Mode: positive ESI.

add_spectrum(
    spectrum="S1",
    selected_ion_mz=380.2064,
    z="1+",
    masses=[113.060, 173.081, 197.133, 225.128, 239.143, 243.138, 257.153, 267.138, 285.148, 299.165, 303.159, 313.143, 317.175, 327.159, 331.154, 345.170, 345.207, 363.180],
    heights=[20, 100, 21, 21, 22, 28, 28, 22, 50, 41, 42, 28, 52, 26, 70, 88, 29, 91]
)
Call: Likely formula C20H26O6 ([M+NH4]+, ion C20H30NO6+). tR 8.3 min.

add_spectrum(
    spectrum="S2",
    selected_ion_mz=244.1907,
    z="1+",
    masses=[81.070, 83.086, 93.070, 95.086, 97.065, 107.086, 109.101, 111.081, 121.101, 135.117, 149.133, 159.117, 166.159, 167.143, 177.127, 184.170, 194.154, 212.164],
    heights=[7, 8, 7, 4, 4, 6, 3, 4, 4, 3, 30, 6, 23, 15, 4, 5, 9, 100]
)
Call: Likely formula C13H25NO3 ([M+H]+, ion C13H26NO3+). tR 8.3 min.

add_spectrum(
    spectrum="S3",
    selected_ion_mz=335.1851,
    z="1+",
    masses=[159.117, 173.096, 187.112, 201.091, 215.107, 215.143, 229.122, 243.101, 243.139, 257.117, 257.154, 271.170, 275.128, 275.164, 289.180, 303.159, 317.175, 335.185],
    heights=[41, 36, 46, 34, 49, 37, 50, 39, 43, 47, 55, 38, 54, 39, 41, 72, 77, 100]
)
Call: The ion is C19H27O5+. tR 8.3 min.

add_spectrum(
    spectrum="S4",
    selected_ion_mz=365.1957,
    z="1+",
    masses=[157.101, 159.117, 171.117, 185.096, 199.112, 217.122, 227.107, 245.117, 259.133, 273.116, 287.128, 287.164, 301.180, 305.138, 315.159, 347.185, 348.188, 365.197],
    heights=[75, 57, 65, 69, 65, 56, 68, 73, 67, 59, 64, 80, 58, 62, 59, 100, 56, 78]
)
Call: The ion is C20H29O6+. tR 8.3 min.

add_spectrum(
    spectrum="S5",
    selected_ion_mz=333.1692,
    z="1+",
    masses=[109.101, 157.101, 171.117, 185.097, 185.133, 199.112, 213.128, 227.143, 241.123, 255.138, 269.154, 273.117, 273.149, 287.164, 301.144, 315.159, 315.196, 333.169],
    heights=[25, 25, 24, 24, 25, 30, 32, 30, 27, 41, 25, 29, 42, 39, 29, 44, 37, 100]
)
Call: The ion is C19H25O5+. tR 8.4 min.

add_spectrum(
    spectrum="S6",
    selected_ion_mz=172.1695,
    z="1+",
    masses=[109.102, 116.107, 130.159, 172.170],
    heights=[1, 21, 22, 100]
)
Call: Likely formula C10H21NO ([M+H]+, ion C10H22NO+). tR 8.4 min.
Candidates for C10H21NO [M+H]+, with the chance of each: N,N-Dibutylacetamide, CCCCN(CCCC)C(C)=O: 0.17 | something else: 0.83

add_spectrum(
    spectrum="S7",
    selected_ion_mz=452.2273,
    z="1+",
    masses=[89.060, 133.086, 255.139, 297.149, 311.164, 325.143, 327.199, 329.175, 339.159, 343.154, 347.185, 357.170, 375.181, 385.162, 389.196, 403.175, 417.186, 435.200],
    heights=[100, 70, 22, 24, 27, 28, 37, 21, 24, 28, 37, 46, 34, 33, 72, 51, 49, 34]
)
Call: Likely formula C23H30O8 ([M+NH4]+, ion C23H34NO8+). tR 8.5 min.

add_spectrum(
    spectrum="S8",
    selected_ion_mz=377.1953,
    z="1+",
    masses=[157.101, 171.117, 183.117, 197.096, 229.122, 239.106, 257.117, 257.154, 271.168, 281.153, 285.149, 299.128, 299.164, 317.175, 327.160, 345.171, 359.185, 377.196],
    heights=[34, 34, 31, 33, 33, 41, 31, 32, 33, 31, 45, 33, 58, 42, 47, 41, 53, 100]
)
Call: The ion is C21H29O6+. tR 8.6 min.

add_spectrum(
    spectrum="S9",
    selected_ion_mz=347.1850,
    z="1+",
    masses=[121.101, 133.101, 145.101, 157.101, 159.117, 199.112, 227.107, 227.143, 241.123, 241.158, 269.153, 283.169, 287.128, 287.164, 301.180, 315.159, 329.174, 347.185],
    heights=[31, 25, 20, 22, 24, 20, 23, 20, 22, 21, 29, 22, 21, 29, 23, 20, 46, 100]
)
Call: The ion is C20H27O5+. tR 8.6 min.

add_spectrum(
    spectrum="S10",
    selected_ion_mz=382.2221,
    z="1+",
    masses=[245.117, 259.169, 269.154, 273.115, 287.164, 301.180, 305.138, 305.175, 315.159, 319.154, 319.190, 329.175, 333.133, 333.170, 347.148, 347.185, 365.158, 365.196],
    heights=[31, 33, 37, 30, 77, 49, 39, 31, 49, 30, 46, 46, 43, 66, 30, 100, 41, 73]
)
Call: Likely formula C20H28O6 ([M+NH4]+, ion C20H32NO6+). tR 8.6 min.

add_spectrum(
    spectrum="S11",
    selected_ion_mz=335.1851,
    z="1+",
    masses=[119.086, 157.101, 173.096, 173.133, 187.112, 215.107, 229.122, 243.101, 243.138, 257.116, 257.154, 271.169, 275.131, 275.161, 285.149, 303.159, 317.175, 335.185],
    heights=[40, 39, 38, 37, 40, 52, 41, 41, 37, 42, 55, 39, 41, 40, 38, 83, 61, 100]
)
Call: The ion is C19H27O5+. tR 8.8 min.

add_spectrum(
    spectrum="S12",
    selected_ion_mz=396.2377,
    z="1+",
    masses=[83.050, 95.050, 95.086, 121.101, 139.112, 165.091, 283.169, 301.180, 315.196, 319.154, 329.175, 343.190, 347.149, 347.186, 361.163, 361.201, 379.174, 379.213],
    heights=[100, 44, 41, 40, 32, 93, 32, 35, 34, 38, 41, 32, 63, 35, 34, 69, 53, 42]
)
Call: Likely formula C21H30O6 ([M+NH4]+, ion C21H34NO6+). tR 8.8 min.

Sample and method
Source given for the study: environmental samples
Instrument: Q Exactive
Sample metadata: extract: solid-phase extraction, PPL cartridge; setting: California Current Ecosystem, open ocean; material: seawater dissolved organic matter
Data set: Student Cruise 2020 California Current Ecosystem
